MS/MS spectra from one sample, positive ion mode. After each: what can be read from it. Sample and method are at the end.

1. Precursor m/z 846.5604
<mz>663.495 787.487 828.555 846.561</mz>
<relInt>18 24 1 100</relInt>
[M+Na]+ of PC 38:5;O, C46H82NO9P. Retention time: 272 s.
Assigned peaks: 787.487 = C43H73NaO9P+ loss of C3H9N; 828.555 = C46H80NNaO8P+ loss of H2O; 846.561 = C46H82NNaO9P+ (precursor)

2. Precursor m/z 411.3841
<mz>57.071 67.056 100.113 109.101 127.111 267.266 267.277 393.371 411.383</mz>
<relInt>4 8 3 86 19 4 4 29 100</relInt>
Ion formula C26H51O3+; adduct and structure open. Likely class: Fatty Acyls. Retention time: 276 s.
Assigned peaks: 57.071 = C4H9+; 109.101 = C8H13+; 127.111 = C8H15O+; 393.371 = C26H49O2+ loss of H2O; 411.383 = C26H51O3+ (precursor)

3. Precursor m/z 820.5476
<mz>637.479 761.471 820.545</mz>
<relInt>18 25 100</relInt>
Ion C44H80NNaO9P+, likely [M+Na]+ of C44H80NO9P; structure open. Likely class: Glycerophospholipids. Retention time: 277 s.
Assigned peaks: 761.471 = C41H71NaO9P+ loss of C3H9N; 820.545 = C44H80NNaO9P+ (precursor)

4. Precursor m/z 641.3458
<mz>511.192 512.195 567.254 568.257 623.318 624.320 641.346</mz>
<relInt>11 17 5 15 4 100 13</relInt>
Unknown. Retention time: 284 s.

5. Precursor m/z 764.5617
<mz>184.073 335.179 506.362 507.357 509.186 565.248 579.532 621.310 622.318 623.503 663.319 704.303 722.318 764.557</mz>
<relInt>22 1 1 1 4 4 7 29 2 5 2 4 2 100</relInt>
ether phosphatidylcholine; PC O-36:6; C44H78NO7P; [M+H]+. Retention time: 288 s.
Assigned peaks: 184.073 = C5H15NO4P+; 506.362 = C26H53NO6P+; 507.357 = C30H52O4P+; 579.532 = C37H71O4+; 764.557 = C44H79NO7P+ (precursor)

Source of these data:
Species: Ovis aries
Sample: dose: low; material: plasma; treatment: gestational BPA
Dataset: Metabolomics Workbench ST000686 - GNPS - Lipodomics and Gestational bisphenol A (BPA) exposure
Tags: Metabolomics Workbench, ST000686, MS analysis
